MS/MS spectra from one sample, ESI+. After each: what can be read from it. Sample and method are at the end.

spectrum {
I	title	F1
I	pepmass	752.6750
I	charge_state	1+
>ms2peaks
- [57.0704,28] = C4H9+
- [62.0343,19]
- [67.0548,28] = C5H7+
- [71.0860,48] = C5H11+
- [81.0702,32] = C6H9+
- [83.0858,35] = C6H11+
- [85.1017,39] = C6H13+
- [91.9524,93]
- [95.0858,57] = C7H11+
- [97.1017,29] = C7H13+
- [109.1016,60] = C8H13+
- [115.0356,23]
- [184.7792,24]
- [435.5025,28]
- [439.3773,30] = C27H51O4+
- [453.3934,37] = C28H53O4+
- [467.4100,59] = C29H55O4+
- [507.4431,69] = C32H59O4+
- [521.4601,36] = C33H61O4+
- [535.4729,100] = C34H63O4+
- [559.0951,28]
}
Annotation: triacylglycerol; TG 43:1; C46H86O6; [M+NH4]+. tR 1150 s. Energy setting: 27.5.

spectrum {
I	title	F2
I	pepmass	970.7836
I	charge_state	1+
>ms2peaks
- [69.0702,25] = C5H9+
- [79.0545,45] = C6H7+
- [81.0701,100] = C6H9+
- [83.0858,26] = C6H11+
- [91.0545,86] = C7H7+
- [91.9530,21]
- [93.0702,64] = C7H9+
- [95.0859,93] = C7H11+
- [97.0652,18] = C6H9O+
- [97.1015,19] = C7H13+
- [105.0703,60] = C8H9+
- [107.0859,46] = C8H11+
- [109.1015,49] = C8H13+
- [117.0704,33] = C9H9+
- [119.0860,71] = C9H11+
- [121.1016,51] = C9H13+
- [123.1173,23] = C9H15+
- [131.0860,42] = C10H11+
- [133.1018,61] = C10H13+
- [135.1172,27] = C10H15+
- [143.0858,16] = C11H11+
- [145.1017,26] = C11H13+
- [147.1171,28] = C11H15+
- [157.1013,20] = C12H13+
- [159.1172,17] = C12H15+
- [161.1331,24] = C12H17+
- [171.1172,25] = C13H15+
- [175.1482,21] = C13H19+
- [185.1328,20] = C14H17+
- [189.1642,17] = C14H21+
- [203.1799,48] = C15H23+
- [269.2263,32] = C20H29+
- [337.2745,54] = C21H37O3+
- [339.2917,28] = C21H39O3+
- [623.5084,26]
- [649.5192,55] = C43H69O4+
}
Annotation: The ion is C63H104NO6+. Class: Glycerolipids. tR 1184 s. Energy setting: 27.5.

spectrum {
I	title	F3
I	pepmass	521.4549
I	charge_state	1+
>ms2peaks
- [55.0548,15] = C4H7+
- [57.0704,62] = C4H9+
- [57.9395,3]
- [67.0546,27] = C5H7+
- [69.0702,42] = C5H9+
- [71.0858,45] = C5H11+
- [79.0544,4]
- [81.0701,54] = C6H9+
- [83.0858,59] = C6H11+
- [85.0648,5] = C5H9O+
- [85.1014,32] = C6H13+
- [91.9488,4]
- [91.9539,5]
- [93.0703,8] = C7H9+
- [95.0859,100] = C7H11+
- [97.1015,39] = C7H13+
- [107.0858,7] = C8H11+
- [109.1016,63] = C8H13+
- [111.0808,3]
- [111.1172,12] = C8H15+
- [121.1016,22] = C9H13+
- [123.1172,21] = C9H15+
- [135.1172,24] = C10H15+
- [139.1122,3]
- [149.1332,9] = C11H17+
- [151.1484,6] = C11H19+
- [163.1485,6] = C12H19+
- [165.1648,7] = C12H21+
- [183.1753,31] = C12H23O+
- [211.2061,4]
- [247.2431,7] = C18H31+
- [257.2118,4]
- [265.2527,12] = C18H33O+
- [521.4569,68] = C33H61O4+ precursor
}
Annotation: Likely formula C33H62O5 ([M+H-H2O]+, ion C33H61O4+). Class: Glycerolipids. tR 1170 s. Energy setting: 27.5.

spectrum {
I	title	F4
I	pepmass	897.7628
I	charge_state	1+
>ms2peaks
- [67.0546,76] = C5H7+
- [69.0702,34] = C5H9+
- [79.0544,52] = C6H7+
- [81.0703,94] = C6H9+
- [82.0736,36]
- [83.0858,21] = C6H11+
- [91.9520,37]
- [93.0702,54] = C7H9+
- [95.0859,100] = C7H11+
- [96.0892,28]
- [97.1014,21] = C7H13+
- [105.0703,24] = C8H9+
- [107.0859,28] = C8H11+
- [109.1017,47] = C8H13+
- [121.1015,34] = C9H13+
- [133.1011,34] = C10H13+
- [135.1175,28] = C10H15+
- [147.1174,20] = C11H15+
- [149.1333,25] = C11H17+
- [176.1526,20]
- [263.2354,27] = C13H31N2O3+
- [264.2430,22]
- [339.2886,24] = C21H39O3+
- [547.4756,26] = C35H63O4+
- [569.4513,25] = C32H61N2O6+
- [571.4786,20] = C37H63O4+
- [593.4586,39] = C34H61N2O6+
- [598.4949,36]
- [599.4972,94] = C34H67N2O6+
- [600.5031,91] = C38H66NO4+
- [601.5080,48]
- [602.5117,40] = C38H68NO4+
- [643.4763,26]
- [647.5015,38] = C38H67N2O6+
- [652.8209,21]
- [669.4816,28]
}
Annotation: The ion is C56H101N2O6+. Another ion of the same compound would help confirm this. tR 1161 s. Energy setting: 27.5.

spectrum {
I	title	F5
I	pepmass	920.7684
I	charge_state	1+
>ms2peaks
- [67.0546,61] = C5H7+
- [69.0702,25] = C5H9+
- [79.0545,24] = C6H7+
- [81.0702,100] = C6H9+
- [83.0856,24] = C6H11+
- [91.0546,38] = C7H7+
- [91.9526,13]
- [93.0702,32] = C7H9+
- [95.0859,85] = C7H11+
- [97.1015,13] = C7H13+
- [105.0703,31] = C8H9+
- [107.0858,31] = C8H11+
- [109.1017,49] = C8H13+
- [117.0705,12] = C9H9+
- [119.0860,39] = C9H11+
- [121.1017,38] = C9H13+
- [123.1173,33] = C9H15+
- [131.0860,20] = C10H11+
- [133.1017,40] = C10H13+
- [135.1171,22] = C10H15+
- [137.1331,20] = C10H17+
- [145.1019,14] = C11H13+
- [147.1171,29] = C11H15+
- [149.1330,17] = C11H17+
- [161.1330,23] = C12H17+
- [163.1488,16] = C12H19+
- [171.1174,15] = C13H15+
- [175.1492,23] = C13H19+
- [189.1648,13] = C14H21+
- [203.1802,47] = C15H23+
- [263.2376,27] = C18H31O+
- [269.2272,22] = C20H29+
- [287.2372,15] = C20H31O+
- [337.2747,65] = C21H37O3+
- [599.5052,96] = C39H67O4+
- [623.5045,35] = C41H67O4+
}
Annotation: [M+NH4]+ of TG 56:8, C59H98O6 (rule-based lipid annotation). Sum composition; the individual chains are not resolved. tR 1181 s. Energy setting: 27.5.

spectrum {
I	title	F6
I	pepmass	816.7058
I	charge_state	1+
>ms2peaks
- [57.0703,41] = C4H9+
- [67.0547,26] = C5H7+
- [69.0703,12] = C5H9+
- [71.0858,33] = C5H11+
- [81.0703,29] = C6H9+
- [83.0859,25] = C6H11+
- [85.1014,26] = C6H13+
- [91.0551,15] = C7H7+
- [91.9534,22]
- [93.0704,9] = C7H9+
- [95.0858,61] = C7H11+
- [97.1020,15] = C7H13+
- [105.0704,13] = C8H9+
- [107.0863,11] = C8H11+
- [109.1016,31] = C8H13+
- [119.0863,20] = C9H11+
- [121.1021,18] = C9H13+
- [123.1175,15] = C9H15+
- [131.0864,15] = C10H11+
- [133.1017,27] = C10H13+
- [135.1177,8] = C10H15+
- [137.1333,11] = C10H17+
- [145.1025,11] = C11H13+
- [147.1175,10] = C11H15+
- [157.1022,8] = C12H13+
- [183.1759,23] = C12H23O+
- [184.0745,12]
- [203.1799,34] = C15H23+
- [239.2380,11] = C16H31O+
- [257.2123,27] = C15H29O3+
- [269.2280,20] = C20H29+
- [287.2377,13] = C20H31O+
- [313.2744,29] = C19H37O3+
- [495.4424,100] = C31H59O4+
- [543.4439,15] = C35H59O4+
- [599.5050,10] = C39H67O4+
}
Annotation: Lipid: TG 48:4 (C51H90O6, [M+NH4]+). tR 1166 s. Energy setting: 27.5.

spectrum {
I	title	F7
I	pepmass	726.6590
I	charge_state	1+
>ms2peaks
- [57.0704,48] = C4H9+
- [71.0859,41] = C5H11+
- [81.0702,31] = C6H9+
- [83.0859,24] = C6H11+
- [85.1016,39] = C6H13+
- [91.9497,39]
- [95.0860,46] = C7H11+
- [97.1016,9] = C7H13+
- [109.1017,34] = C8H13+
- [130.8512,8]
- [137.1328,11] = C10H17+
- [160.9813,8]
- [183.1750,45] = C12H23O+
- [439.3806,29] = C27H51O4+
- [453.3951,18] = C28H53O4+
- [467.4116,53] = C29H55O4+
- [481.4284,61] = C30H57O4+
- [495.4379,11]
- [509.4579,100] = C32H61O4+
- [559.4557,12]
}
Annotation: Lipid: TG 41:0 (C44H84O6, [M+NH4]+). tR 1149 s. Energy setting: 27.5.

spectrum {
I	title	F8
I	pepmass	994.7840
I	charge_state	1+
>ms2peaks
- [69.0702,23] = C5H9+
- [79.0546,33] = C6H7+
- [81.0702,71] = C6H9+
- [83.0859,18] = C6H11+
- [91.0546,61] = C7H7+
- [91.9509,59]
- [93.0700,37] = C7H9+
- [95.0857,66] = C7H11+
- [97.1016,26] = C7H13+
- [97.9049,13]
- [105.0703,34] = C8H9+
- [107.0858,33] = C8H11+
- [109.1018,26] = C8H13+
- [117.0702,31] = C9H9+
- [119.0855,49] = C9H11+
- [121.1017,31] = C9H13+
- [123.1173,17] = C9H15+
- [131.0861,35] = C10H11+
- [133.1014,36] = C10H13+
- [135.1175,32] = C10H15+
- [143.0865,20] = C11H11+
- [145.1021,16] = C11H13+
- [147.1172,15] = C11H15+
- [149.1328,14] = C11H17+
- [159.1169,15] = C12H15+
- [161.1332,13] = C12H17+
- [185.1340,22] = C14H17+
- [201.1651,14] = C15H21+
- [203.1804,13] = C15H23+
- [213.1664,13]
- [265.2514,14] = C18H33O+
- [339.2913,15] = C21H39O3+
- [477.5175,15]
- [545.0137,13]
- [649.5207,100] = C43H69O4+
- [926.7337,62] = C60H96NO6+ (C5H8 lost)
}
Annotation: The ion is C65H104NO6+. Class: Glycerolipids. tR 1179 s. Energy setting: 27.5.

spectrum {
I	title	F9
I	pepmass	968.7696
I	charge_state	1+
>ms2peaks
- [67.0546,65] = C5H7+
- [69.0704,38] = C5H9+
- [79.0544,58] = C6H7+
- [81.0703,96] = C6H9+
- [83.0862,40] = C6H11+
- [91.0545,77] = C7H7+
- [91.9527,53]
- [93.0703,100] = C7H9+
- [95.0859,93] = C7H11+
- [97.1019,29] = C7H13+
- [105.0700,57] = C8H9+
- [107.0859,55] = C8H11+
- [109.1018,36] = C8H13+
- [117.0702,55] = C9H9+
- [119.0861,85] = C9H11+
- [121.1019,56] = C9H13+
- [129.0710,33] = C10H9+
- [131.0857,62] = C10H11+
- [133.1015,50] = C10H13+
- [135.1181,38] = C10H15+
- [143.0863,22] = C11H11+
- [145.1021,38] = C11H13+
- [147.1182,38] = C11H15+
- [149.1333,22] = C11H17+
- [157.1022,33] = C12H13+
- [161.1329,25] = C12H17+
- [171.1178,24] = C13H15+
- [173.1342,28] = C13H17+
- [175.1493,26] = C13H19+
- [187.1491,23] = C14H19+
- [201.1655,43] = C15H21+
- [203.1814,30] = C15H23+
- [337.2765,35] = C21H37O3+
- [339.2923,52] = C21H39O3+
- [623.5035,36] = C41H67O4+
- [649.5215,22] = C43H69O4+
}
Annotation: Likely formula C63H98O6 ([M+NH4]+, ion C63H102NO6+). Class: Glycerolipids. tR 1161 s. Energy setting: 27.5.

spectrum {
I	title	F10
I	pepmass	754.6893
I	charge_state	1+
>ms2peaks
- [57.0703,30] = C4H9+
- [63.9008,31]
- [68.9567,30]
- [71.0857,32] = C5H11+
- [83.9479,27]
- [91.9490,63]
- [91.9550,67]
- [95.0860,47] = C7H11+
- [97.1014,46] = C7H13+
- [109.1017,64] = C8H13+
- [109.9718,33]
- [211.2071,31] = C14H27O+
- [290.2765,33]
- [467.4084,49] = C29H55O4+
- [481.4283,48] = C30H57O4+
- [509.4593,99] = C32H61O4+
- [537.4886,100] = C34H65O4+
}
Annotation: Level 3: TG 43:0 | C46H88O6 | [M+NH4]+. tR 1187 s. Energy setting: 27.5.

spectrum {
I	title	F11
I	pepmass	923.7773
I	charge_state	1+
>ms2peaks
- [67.0545,64] = C5H7+
- [69.0703,18] = C5H9+
- [81.0701,100] = C6H9+
- [82.0734,21]
- [83.0858,19] = C6H11+
- [91.0545,28] = C7H7+
- [91.9488,22]
- [93.0703,33] = C7H9+
- [94.0733,16]
- [95.0858,96] = C7H11+
- [96.0892,32]
- [97.1015,18] = C7H13+
- [105.0700,30] = C8H9+
- [107.0859,31] = C8H11+
- [109.1018,46] = C8H13+
- [117.0702,17] = C9H9+
- [119.0857,30] = C9H11+
- [120.0895,18]
- [121.1014,36] = C9H13+
- [122.1050,22]
- [123.1173,29] = C9H15+
- [133.1018,29] = C10H13+
- [134.1052,19]
- [135.1173,25] = C10H15+
- [137.1328,16] = C10H17+
- [147.1174,22] = C11H15+
- [203.1797,33] = C15H23+
- [204.1837,23]
- [264.2416,18]
- [337.2747,20] = C21H37O3+
- [338.2772,36]
- [339.2811,25] = C23H35N2+
- [600.5092,41]
- [601.5118,60]
- [602.5143,48] = C38H68NO4+
- [625.5075,16]
}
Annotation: The ion is C58H103N2O6+. Another ion of the same compound would help confirm this. tR 1181 s. Energy setting: 27.5.

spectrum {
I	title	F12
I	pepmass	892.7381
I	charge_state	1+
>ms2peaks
- [67.0545,60] = C5H7+
- [69.0703,24] = C5H9+
- [79.0545,38] = C6H7+
- [81.0701,100] = C6H9+
- [83.0859,31] = C6H11+
- [91.0546,34] = C7H7+
- [91.9531,39]
- [93.0701,61] = C7H9+
- [95.0858,85] = C7H11+
- [105.0703,19] = C8H9+
- [107.0861,38] = C8H11+
- [109.1020,47] = C8H13+
- [117.0700,26] = C9H9+
- [119.0861,37] = C9H11+
- [121.1016,58] = C9H13+
- [123.1174,41] = C9H15+
- [131.0858,26] = C10H11+
- [133.1016,36] = C10H13+
- [135.1172,37] = C10H15+
- [137.1328,18] = C10H17+
- [145.1020,18] = C11H13+
- [147.1176,23] = C11H15+
- [149.1330,19] = C11H17+
- [159.1173,17] = C12H15+
- [161.1334,18] = C12H17+
- [163.1488,22] = C12H19+
- [173.1328,19] = C13H17+
- [175.1496,21] = C13H19+
- [201.1645,13] = C15H21+
- [203.1804,24] = C15H23+
- [302.7034,14]
- [311.2583,44] = C19H35O3+
- [337.2741,28] = C21H37O3+
- [571.4741,45] = C37H63O4+
- [573.4908,59] = C37H65O4+
- [597.4857,17] = C39H65O4+
}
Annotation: Likely formula C57H94O6 ([M+NH4]+, ion C57H98NO6+). Class: Glycerolipids. tR 1141 s. Energy setting: 27.5.

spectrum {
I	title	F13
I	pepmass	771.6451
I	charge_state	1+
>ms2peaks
- [55.0547,2] = C4H7+
- [57.0703,6] = C4H9+
- [57.9395,2]
- [61.0539,2]
- [67.0546,3] = C5H7+
- [69.0703,3] = C5H9+
- [71.0859,5] = C5H11+
- [81.0703,6] = C6H9+
- [83.0859,4] = C6H11+
- [85.1016,4] = C6H13+
- [91.9472,2]
- [91.9534,10]
- [95.0859,9] = C7H11+
- [97.1018,5] = C7H13+
- [109.1018,8] = C8H13+
- [111.1173,2] = C8H15+
- [121.1016,1] = C9H13+
- [123.1177,4] = C9H15+
- [135.1180,2] = C10H15+
- [137.1327,1] = C10H17+
- [183.1752,8] = C12H23O+
- [187.9170,1]
- [211.2064,3] = C14H27O+
- [265.2540,3] = C18H33O+
- [309.1721,1] = C17H25O5+
- [439.3787,1]
- [467.4106,20]
- [489.3939,16]
- [517.4274,2]
- [521.4582,19]
- [543.4412,20] = C33H60NaO4+
- [549.4891,18]
- [571.4713,15] = C35H64NaO4+
- [571.5544,2]
- [618.3842,1]
- [771.6497,100] = C47H88NaO6+ precursor
}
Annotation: Likely formula C47H88O6 ([M+Na]+, ion C47H88NaO6+). Class: Glycerolipids. tR 1169 s. Energy setting: 27.5.

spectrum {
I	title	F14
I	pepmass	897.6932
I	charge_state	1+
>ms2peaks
- [67.0547,7] = C5H7+
- [69.0696,3] = C5H9+
- [79.0544,4] = C6H7+
- [81.0701,8] = C6H9+
- [83.0859,4] = C6H11+
- [91.9485,8]
- [91.9545,6]
- [95.0858,8] = C7H11+
- [107.0858,4] = C8H11+
- [109.1012,4] = C8H13+
- [121.1019,6] = C9H13+
- [257.9527,4]
- [300.9836,4]
- [311.2603,4] = C19H35O3+
- [404.4948,4]
- [573.4866,10]
- [593.4534,14] = C37H62NaO4+
- [595.4680,14] = C37H64NaO4+
- [606.8924,4]
- [617.4523,10] = C39H62NaO4+
- [619.4774,9] = C41H63O4+
- [621.4833,4] = C39H66NaO4+
- [643.4686,14] = C41H64NaO4+
- [645.4880,5]
- [897.6973,100] = C57H94NaO6+ precursor
}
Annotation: Best ion formula, uncertain: C57H94NaO6+. tR 1141 s. Energy setting: 27.5.

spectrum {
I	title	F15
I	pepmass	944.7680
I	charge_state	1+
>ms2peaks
- [67.0546,65] = C5H7+
- [69.0702,29] = C5H9+
- [79.0545,41] = C6H7+
- [81.0701,100] = C6H9+
- [83.0859,35] = C6H11+
- [91.0545,58] = C7H7+
- [91.9525,27]
- [93.0704,57] = C7H9+
- [95.0858,95] = C7H11+
- [97.1016,20] = C7H13+
- [105.0703,56] = C8H9+
- [107.0860,41] = C8H11+
- [109.1016,40] = C8H13+
- [117.0704,26] = C9H9+
- [119.0861,57] = C9H11+
- [121.1016,58] = C9H13+
- [123.1171,24] = C9H15+
- [131.0859,41] = C10H11+
- [133.1016,66] = C10H13+
- [135.1172,38] = C10H15+
- [145.1016,27] = C11H13+
- [147.1178,27] = C11H15+
- [149.1326,17] = C11H17+
- [157.1017,17] = C12H13+
- [159.1171,15] = C12H15+
- [161.1329,24] = C12H17+
- [171.1171,23] = C13H15+
- [175.1487,25] = C13H19+
- [185.1325,30] = C14H17+
- [201.1645,20] = C15H21+
- [203.1799,63] = C15H23+
- [269.2274,27] = C20H29+
- [287.2393,17] = C20H31O+
- [337.2746,58] = C21H37O3+
- [339.2896,29] = C21H39O3+
- [623.5075,45] = C41H67O4+
}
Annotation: Level 3: TG 58:10 | C61H98O6 | [M+NH4]+. tR 1174 s. Energy setting: 27.5.

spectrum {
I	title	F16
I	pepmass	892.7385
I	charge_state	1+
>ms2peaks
- [67.0546,66] = C5H7+
- [69.0703,29] = C5H9+
- [79.0547,26] = C6H7+
- [81.0703,100] = C6H9+
- [83.0857,38] = C6H11+
- [85.1016,30] = C6H13+
- [91.0547,26] = C7H7+
- [91.9487,42]
- [91.9546,28]
- [93.0704,47] = C7H9+
- [95.0858,61] = C7H11+
- [97.0647,19] = C6H9O+
- [97.1017,18] = C7H13+
- [105.0707,29] = C8H9+
- [107.0857,23] = C8H11+
- [109.1018,48] = C8H13+
- [119.0861,54] = C9H11+
- [121.1021,54] = C9H13+
- [123.1175,31] = C9H15+
- [131.0859,18] = C10H11+
- [133.1020,42] = C10H13+
- [135.1172,27] = C10H15+
- [147.1180,22] = C11H15+
- [155.8188,21]
- [177.1655,18] = C13H21+
- [180.0331,20]
- [185.1327,17] = C14H17+
- [203.1800,34] = C15H23+
- [263.2376,22] = C18H31O+
- [275.2948,17]
- [339.2909,29] = C21H39O3+
- [407.1302,17]
- [547.4713,33] = C35H63O4+
- [571.4757,21] = C37H63O4+
- [705.9237,17]
- [779.0577,24]
}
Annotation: Likely formula C57H94O6 ([M+NH4]+, ion C57H98NO6+). Class: Glycerolipids. tR 1163 s. Energy setting: 27.5.

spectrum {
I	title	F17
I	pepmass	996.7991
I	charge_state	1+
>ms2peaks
- [79.0543,51] = C6H7+
- [81.0702,100] = C6H9+
- [83.0856,23] = C6H11+
- [91.0544,70] = C7H7+
- [91.9518,64]
- [93.0702,67] = C7H9+
- [95.0859,99] = C7H11+
- [97.0647,13] = C6H9O+
- [105.0701,55] = C8H9+
- [107.0861,45] = C8H11+
- [109.1016,41] = C8H13+
- [117.0706,36] = C9H9+
- [119.0861,68] = C9H11+
- [121.1015,50] = C9H13+
- [123.1173,13] = C9H15+
- [129.0702,16] = C10H9+
- [131.0859,57] = C10H11+
- [133.1017,73] = C10H13+
- [135.1170,27] = C10H15+
- [143.0863,20] = C11H11+
- [145.1014,30] = C11H13+
- [147.1174,32] = C11H15+
- [149.1330,18] = C11H17+
- [157.1013,24] = C12H13+
- [159.1172,14] = C12H15+
- [171.1176,16] = C13H15+
- [173.1335,20] = C13H17+
- [175.1488,21] = C13H19+
- [185.1337,20] = C14H17+
- [189.1638,13] = C14H21+
- [201.1651,13] = C15H21+
- [203.1801,35] = C15H23+
- [337.2711,15]
- [647.5031,13] = C43H67O4+
- [651.5319,34] = C43H71O4+
- [675.5343,14] = C45H71O4+
}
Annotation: Best ion formula, uncertain: C65H106NO6+. tR 1184 s. Energy setting: 27.5.

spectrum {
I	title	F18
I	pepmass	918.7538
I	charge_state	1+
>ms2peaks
- [67.0546,50] = C5H7+
- [69.0704,18] = C5H9+
- [71.0859,35] = C5H11+
- [79.0547,39] = C6H7+
- [81.0701,63] = C6H9+
- [83.0856,39] = C6H11+
- [85.1014,17] = C6H13+
- [91.0546,51] = C7H7+
- [91.9517,52]
- [93.0703,52] = C7H9+
- [95.0860,100] = C7H11+
- [97.1015,21] = C7H13+
- [105.0704,42] = C8H9+
- [107.0861,33] = C8H11+
- [109.1017,49] = C8H13+
- [117.0704,27] = C9H9+
- [119.0862,43] = C9H11+
- [121.1015,32] = C9H13+
- [123.1176,20] = C9H15+
- [129.0698,17] = C10H9+
- [131.0861,34] = C10H11+
- [133.1013,28] = C10H13+
- [135.1171,19] = C10H15+
- [145.1017,25] = C11H13+
- [147.1171,22] = C11H15+
- [149.1326,20] = C11H17+
- [159.1180,20] = C12H15+
- [163.1483,20] = C12H19+
- [173.1325,17] = C13H17+
- [201.1644,19] = C15H21+
- [203.1807,35] = C15H23+
- [313.2763,27] = C19H37O3+
- [414.2544,17]
- [573.4899,46] = C37H65O4+
- [575.5010,19] = C37H67O4+
- [695.3099,17]
}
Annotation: Likely formula C59H96O6 ([M+NH4]+, ion C59H100NO6+). tR 1179 s. Energy setting: 27.5.

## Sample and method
Mass spectrometer: Thermo Q Exactive Orbitrap
Study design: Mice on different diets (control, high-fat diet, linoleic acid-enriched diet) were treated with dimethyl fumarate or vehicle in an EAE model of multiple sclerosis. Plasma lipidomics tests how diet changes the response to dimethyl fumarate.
Run type: pooled QC
Sample: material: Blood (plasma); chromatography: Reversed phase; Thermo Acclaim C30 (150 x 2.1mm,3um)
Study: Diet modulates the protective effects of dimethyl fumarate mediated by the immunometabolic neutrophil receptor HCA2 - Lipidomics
